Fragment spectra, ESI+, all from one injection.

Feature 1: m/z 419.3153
peaks = [(81.0701, 17, "C6H9+"), (89.0598, 9), (93.0698, 8, "C7H9+"), (95.0856, 19, "C7H11+"), (107.0854, 13, "C8H11+"), (109.1011, 13, "C8H13+"), (119.0856, 8, "C9H11+"), (121.1010, 15, "C9H13+"), (131.0852, 8, "C10H11+"), (135.1172, 9, "C10H15+"), (145.1012, 46, "C11H13+"), (147.1171, 13, "C11H15+"), (149.1326, 26, "C11H17+"), (155.0099, 7), (159.1167, 8, "C12H15+"), (161.1324, 8, "C12H17+"), (199.1476, 16, "C15H19+"), (201.1630, 11, "C15H21+"), (213.1636, 12, "C16H21+"), (215.1797, 15, "C16H23+"), (227.1790, 8, "C17H23+"), (309.2570, 100, "C23H33+"), (310.2596, 9), (319.2415, 11, "C24H31+"), (337.2525, 28, "C24H33O+ (C2H10O3 lost)"), (355.2636, 65, "C24H35O2+ (C2H8O2 lost)"), (373.2742, 27, "C24H37O3+ (C2H6O lost)"), (383.2948, 13, "C26H39O2+ (2 H2O lost)")]
Annotation: The ion is C26H43O4+. Likely class: Steroids and steroid derivatives. Estimated probability 1.00. tR 5.4 min.

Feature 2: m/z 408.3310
peaks = [(57.0703, 44, "C4H9+"), (59.0496, 29, "C3H7O+"), (69.0702, 8, "C5H9+"), (70.0654, 15), (71.0858, 43, "C5H11+"), (77.0599, 16, "C3H9O2+"), (81.0701, 8, "C6H9+"), (83.0856, 6, "C6H11+"), (85.1012, 24, "C6H13+"), (87.0441, 66, "C4H7O2+"), (89.0598, 34), (95.0853, 9, "C7H11+"), (98.9841, 6), (103.0389, 67, "C4H7O3+"), (103.0754, 22, "C5H11O2+"), (107.0703, 7, "C4H11O3+"), (109.1012, 7, "C8H13+"), (112.0867, 6), (133.0859, 11), (147.1017, 12, "C7H15O3+"), (151.0755, 8, "C9H11O2+"), (155.0100, 13), (163.0965, 100, "C7H15O4+"), (183.0414, 12), (184.0730, 22), (191.0914, 36, "C8H15O5+"), (209.1021, 59, "C8H17O6+"), (264.2682, 8, "C18H34N+")]
Annotation: C21H46NO6+; most likely C21H42O6 as [M+NH4]+. No structure assigned. Likely class: Carboxylic acids and derivatives. Estimated probability 0.96. tR 5.5 min.
Chance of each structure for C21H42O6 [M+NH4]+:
- 2-[2-[2-(2-tridecoxyethoxy)ethoxy]ethoxy]acetic acid, CCCCCCCCCCCCCOCCOCCOCCOCC(=O)O 30%
- not listed 70%

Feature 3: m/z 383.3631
peaks = [(57.0704, 3), (59.0496, 3), (69.0702, 3), (72.0446, 4), (72.0810, 7, "C4H10N+"), (81.0700, 4), (86.0965, 33, "C5H12N+"), (87.0441, 14, "C4H7O2+"), (95.0855, 5, "C7H11+"), (97.1010, 2), (109.1013, 3), (128.1069, 58, "C7H14NO+"), (145.1335, 100, "C7H17N2O+"), (310.3097, 5, "C20H40NO+ (C3H7NO lost)"), (324.3263, 5, "C21H42NO+ (C2H5NO lost)"), (327.3372, 2), (341.3532, 4, "C21H45N2O+ (C2H2O lost)"), (383.3640, 35, "C23H47N2O2+ precursor")]
Annotation: C23H47N2O2+; most likely C23H46N2O2 as [M+H]+. No structure assigned. Estimated probability 0.96. tR 5.6 min.
Chance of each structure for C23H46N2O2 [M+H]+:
- CCCCCCCCCCCCCCCC(=O)NCCCCCNC(C)=O (in silico) 19%
- not listed 81%

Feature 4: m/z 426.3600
peaks = [(57.0704, 3), (60.0812, 12, "C3H10N+"), (69.0702, 5, "C5H9+"), (70.0655, 3), (71.0858, 2), (81.0700, 5, "C6H9+"), (83.0856, 3), (85.0285, 100, "C4H5O2+"), (93.0699, 2), (95.0855, 6, "C7H11+"), (97.1014, 3), (107.0856, 3), (109.1012, 6, "C8H13+"), (111.0804, 2), (121.1013, 2), (123.1169, 3), (135.1166, 3), (144.1014, 4), (149.0961, 4), (149.1327, 2), (165.0911, 5, "C10H13O2+"), (367.2849, 3), (409.3477, 2), (426.3582, 45, "C25H48NO4+ precursor")]
Annotation: The ion is C25H48NO4+. Likely class: Fatty Acyls. Estimated probability 1.00. tR 5.6 min.

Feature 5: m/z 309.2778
peaks = [(55.0548, 38, "C4H7+"), (57.0704, 40, "C4H9+"), (67.0546, 42, "C5H7+"), (69.0702, 100, "C5H9+"), (71.0858, 22, "C5H11+"), (81.0700, 91, "C6H9+"), (83.0857, 91, "C6H11+"), (93.0700, 30, "C7H9+"), (95.0855, 100, "C7H11+"), (97.0649, 23, "C6H9O+"), (97.1012, 75, "C7H13+"), (105.0699, 21, "C8H9+"), (107.0855, 30, "C8H11+"), (109.1012, 78, "C8H13+"), (111.1169, 29, "C8H15+"), (119.0855, 28, "C9H11+"), (121.1011, 46, "C9H13+"), (123.1168, 45, "C9H15+"), (133.1011, 42, "C10H13+"), (135.1168, 33, "C10H15+"), (147.1168, 39, "C11H15+"), (149.1325, 35, "C11H17+"), (161.1326, 34, "C12H17+"), (163.1481, 26, "C12H19+"), (175.1482, 28), (189.1637, 18), (245.2262, 92, "C18H29+ (C2H8O2 lost)"), (263.2367, 68, "C18H31O+ (C2H6O lost)")]
Annotation: C20H37O2+; most likely C20H36O2 as [M+H]+. No structure assigned. Likely class: Fatty Acyls. Estimated probability 0.70. tR 5.7 min.

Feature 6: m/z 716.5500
peaks = [(55.0547, 3), (57.0704, 24, "C4H9+"), (59.0496, 3), (69.0702, 5, "C5H9+"), (71.0858, 27, "C5H11+"), (73.0650, 9, "C4H9O+"), (81.0699, 4), (83.0855, 5, "C6H11+"), (85.1013, 15, "C6H13+"), (87.0441, 9, "C4H7O2+"), (89.0597, 100, "C4H9O2+"), (95.0854, 5, "C7H11+"), (97.1012, 6, "C7H13+"), (99.1168, 3), (107.0855, 2), (109.1013, 3), (111.1170, 2), (117.0910, 8, "C6H13O2+"), (131.0701, 3), (133.0859, 50, "C6H13O3+"), (177.1122, 15, "C8H17O4+"), (195.0028, 3), (221.1388, 3), (282.2789, 9, "C18H36NO+"), (285.2793, 5, "C18H37O2+"), (306.2784, 30, "C20H36NO+"), (329.3058, 2), (447.3454, 6)]
Annotation: The ion is C36H78NO12+. Likely class: Organooxygen compounds. Estimated probability 0.99. tR 5.7 min.

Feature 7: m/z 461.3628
peaks = [(57.0704, 37, "C4H9+"), (69.0703, 47, "C5H9+"), (71.0859, 30, "C5H11+"), (81.0702, 58, "C6H9+"), (83.0856, 41, "C6H11+"), (85.1014, 24, "C6H13+"), (95.0856, 52, "C7H11+"), (97.1012, 39, "C7H13+"), (107.0491, 15, "C7H7O+"), (107.0855, 33, "C8H11+"), (109.1012, 47, "C8H13+"), (119.0854, 96, "C9H11+"), (120.0893, 25), (123.1169, 15, "C9H15+"), (133.1013, 28, "C10H13+"), (135.0803, 24, "C9H11O+"), (135.1167, 32, "C10H15+"), (145.1009, 15, "C11H13+"), (147.1171, 23, "C11H15+"), (149.1324, 11, "C11H17+"), (159.1174, 13, "C12H15+"), (165.0908, 57, "C10H13O2+"), (189.0914, 25, "C12H13O2+"), (301.2874, 16), (343.3009, 23, "C24H39O+"), (425.3410, 57, "C29H45O2+ (2 H2O lost)"), (443.3526, 100, "C29H47O3+ (H2O lost)"), (447.3445, 12)]
Annotation: The ion is C29H49O4+. Estimated probability 0.99. tR 5.7 min.

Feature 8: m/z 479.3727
peaks = [(57.0704, 27, "C4H9+"), (67.0546, 8, "C5H7+"), (69.0702, 21, "C5H9+"), (70.0654, 7), (71.0858, 26, "C5H11+"), (81.0701, 33, "C6H9+"), (83.0856, 30, "C6H11+"), (85.1013, 20, "C6H13+"), (87.0443, 10, "C4H7O2+"), (89.0597, 25), (93.0698, 9, "C7H9+"), (95.0855, 31, "C7H11+"), (97.1011, 11, "C7H13+"), (107.0491, 7, "C7H7O+"), (107.0854, 9, "C8H11+"), (109.1012, 27, "C8H13+"), (119.0856, 7, "C9H11+"), (121.1010, 23, "C9H13+"), (133.0864, 7), (133.1008, 8, "C10H13+"), (135.1167, 11, "C10H15+"), (147.1171, 10, "C11H15+"), (161.0962, 8, "C11H13O+"), (165.0912, 9, "C10H13O2+"), (189.1630, 7, "C14H21+"), (425.3406, 29, "C29H45O2+ (3 H2O lost)"), (443.3520, 100, "C29H47O3+ (2 H2O lost)"), (461.3608, 9, "C29H49O4+ (H2O lost)")]
Annotation: C29H51O5+; most likely C29H50O5 as [M+H]+. No structure assigned. Estimated probability 0.86. tR 5.7 min.

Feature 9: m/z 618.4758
peaks = [(55.0548, 14, "C4H7+"), (57.0704, 14, "C4H9+"), (67.0547, 12, "C5H7+"), (69.0702, 22, "C5H9+"), (71.0858, 17, "C5H11+"), (81.0699, 35, "C6H9+"), (83.0857, 19, "C6H11+"), (95.0856, 49, "C7H11+"), (97.1014, 22, "C7H13+"), (109.1014, 33, "C8H13+"), (111.1167, 7, "C8H15+"), (119.0857, 7, "C9H11+"), (123.1167, 16, "C9H15+"), (124.0063, 51, "C2H6NO3S+"), (137.1326, 7, "C10H17+"), (252.2693, 15, "C17H34N+"), (253.2157, 41, "C16H29O2+"), (266.2841, 16, "C18H36N+"), (267.2303, 22), (270.2426, 19, "C16H32NO2+"), (284.2576, 13, "C17H34NO2+"), (299.1380, 15), (300.1409, 12), (334.2405, 77, "C17H36NO3S+"), (348.2570, 100, "C18H38NO3S+"), (352.2516, 17, "C17H38NO4S+"), (366.2664, 21, "C18H40NO4S+"), (600.4648, 73, "C34H66NO5S+ (H2O lost)")]
Annotation: Formula only (level 4): C34H67NO6S, [M+H]+. tR 5.9 min.

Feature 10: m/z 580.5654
peaks = [(57.0704, 3), (67.0546, 8, "C5H7+"), (69.0702, 7, "C5H9+"), (81.0700, 10, "C6H9+"), (82.0653, 12, "C5H8N+"), (83.0858, 4), (93.0700, 6, "C7H9+"), (95.0856, 14, "C7H11+"), (97.1012, 4), (109.1012, 7, "C8H13+"), (121.1013, 7, "C9H13+"), (135.1163, 3), (143.1070, 6, "C8H15O2+"), (236.2377, 9, "C16H30N+"), (238.2528, 8, "C16H32N+"), (250.2527, 95, "C17H32N+"), (251.2564, 6), (252.2681, 7, "C17H34N+"), (264.2683, 100, "C18H34N+"), (265.2722, 6), (266.2835, 4), (268.2632, 13, "C17H34NO+"), (278.2834, 60, "C19H36N+"), (282.2792, 9, "C18H36NO+"), (292.2992, 15, "C20H38N+"), (306.3154, 8, "C21H40N+"), (544.5444, 4), (562.5540, 10, "C37H72NO2+ (H2O lost)")]
Annotation: Level 3: Cer 37:1;O2 | C37H73NO3 | [M+H]+. tR 5.9 min.

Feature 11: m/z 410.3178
peaks = [(67.0545, 4), (69.0702, 18, "C5H9+"), (81.0700, 42, "C6H9+"), (87.0442, 26), (93.0701, 8, "C7H9+"), (95.0856, 25, "C7H11+"), (107.0858, 19, "C8H11+"), (109.1012, 28, "C8H13+"), (121.1012, 21, "C9H13+"), (123.1167, 13, "C9H15+"), (135.1165, 17, "C10H15+"), (137.1325, 5, "C10H17+"), (147.1173, 5), (149.1326, 12, "C11H17+"), (150.0674, 9), (151.0754, 100, "C9H11O2+"), (152.0830, 11, "C9H12O2+•"), (161.1322, 4), (163.1483, 4, "C12H19+"), (175.1484, 4), (177.0908, 4, "C11H13O2+"), (177.1634, 5), (189.0907, 32, "C12H13O2+"), (191.1066, 38, "C12H15O2+"), (203.1066, 18, "C13H15O2+"), (205.1221, 5), (206.1303, 9), (410.3174, 24, "C28H42O2+ precursor")]
Annotation: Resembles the [M]+ spectrum of delta-Tocotrienol (CC(C)=CCCC(C)=CCCC(C)=CCCC1(C)CCc2cc(O)cc(C)c2O1, m/z 396.3023); the precursor differs by +CH2. That gives C28H42O2+. Probably one more CH2 (methylated form or homolog); the site is not known. The scaffold is a hypothesis. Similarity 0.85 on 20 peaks. tR 6.1 min.

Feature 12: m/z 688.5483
peaks = [(59.0497, 6, "C3H7O+"), (69.0703, 6, "C5H9+"), (71.0859, 6, "C5H11+"), (81.0699, 12, "C6H9+"), (83.0857, 8, "C6H11+"), (95.0855, 11, "C7H11+"), (97.1012, 8, "C7H13+"), (109.1011, 10, "C8H13+"), (121.1012, 8, "C9H13+"), (123.1167, 8, "C9H15+"), (125.0961, 11, "C8H13O+"), (135.1167, 6, "C10H15+"), (145.1009, 12, "C11H13+"), (147.1169, 8, "C11H15+"), (149.1325, 12, "C11H17+"), (159.1168, 4), (161.1327, 9, "C12H17+"), (199.1474, 6, "C15H19+"), (215.1796, 9, "C16H23+"), (227.1430, 8, "C16H19O+"), (245.1539, 11, "C16H21O2+"), (309.2570, 33, "C23H33+"), (319.2412, 9, "C24H31+"), (337.2521, 26, "C24H33O+"), (355.2632, 100, "C24H35O2+"), (356.2668, 8), (357.2783, 8, "C24H37O2+"), (373.2738, 15, "C24H37O3+")]
Annotation: C42H74NO6+; most likely C42H70O6 as [M+NH4]+. No structure assigned. Likely class: Steroids and steroid derivatives. Estimated probability 0.94. tR 6.1 min.
Chance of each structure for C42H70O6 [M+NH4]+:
- cholic acid-C18:2, CCCCCC=CCC=CCCCCCCCC(=O)OC1CCC2(C)C(C1)CC(O)C1C2CC(O)C2(C)C(C(C)CCC(=O)O)CCC12 24%
- not listed 76%

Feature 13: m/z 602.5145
peaks = [(57.0704, 4, "C4H9+"), (69.0702, 6, "C5H9+"), (71.0858, 4, "C5H11+"), (79.0544, 2), (81.0701, 16, "C6H9+"), (83.0856, 3), (85.1014, 5, "C6H13+"), (95.0856, 19, "C7H11+"), (105.0699, 5, "C8H9+"), (107.0855, 2), (109.1013, 8, "C8H13+"), (121.1009, 4), (123.0805, 47, "C8H11O+"), (123.1170, 6, "C9H15+"), (135.1168, 7, "C10H15+"), (137.1324, 4, "C10H17+"), (141.0911, 22, "C8H13O2+"), (149.1325, 6, "C11H17+"), (151.0754, 15, "C9H11O2+"), (163.1481, 2), (169.0861, 28, "C9H13O3+"), (177.1641, 4, "C13H21+"), (187.0965, 100, "C9H15O4+"), (399.3998, 10, "C29H51+"), (447.3489, 6, "C28H47O4+")]
Annotation: C38H68NO4+; most likely C38H64O4 as [M+NH4]+. No structure assigned. Estimated probability 0.77. tR 6.8 min.

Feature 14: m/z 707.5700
peaks = [(55.0548, 3), (57.0704, 6, "C4H9+"), (60.0449, 6, "C2H6NO+"), (67.0547, 5, "C5H7+"), (69.0703, 6, "C5H9+"), (70.0655, 2), (71.0859, 4), (81.0701, 12, "C6H9+"), (83.0857, 5, "C6H11+"), (84.0447, 5, "C4H6NO+"), (86.0965, 6, "C5H12N+"), (95.0856, 12, "C7H11+"), (97.1012, 6, "C7H13+"), (109.1015, 6, "C8H13+"), (123.1169, 3), (184.0735, 47, "C5H15NO4P+"), (185.0768, 8), (280.2993, 7, "C19H38N+"), (298.3102, 4), (308.2941, 2), (322.3102, 10, "C21H40NO+"), (326.3056, 4), (340.3220, 21, "C21H42NO2+"), (534.5264, 4, "C35H68NO2+"), (535.5286, 5), (548.5409, 7, "C36H70NO2+"), (566.5511, 100, "C36H72NO3+"), (567.5541, 15)]
Annotation: The ion is C38H80N2O7P+. Likely class: Organic phosphoric acids and derivatives. Estimated probability 0.99. tR 7.7 min.

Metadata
Source: Homo sapiens
MS platform: Q Exactive
Study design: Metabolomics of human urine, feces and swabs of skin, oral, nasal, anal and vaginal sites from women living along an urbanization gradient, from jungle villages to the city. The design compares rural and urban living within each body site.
Extract: ethanol-water (9:1)
Material: feces
Clinical group: healthy
Method: C18 positive ESI, Q Exactive
Dataset: Amerindians UrbanizationGradient
Accession: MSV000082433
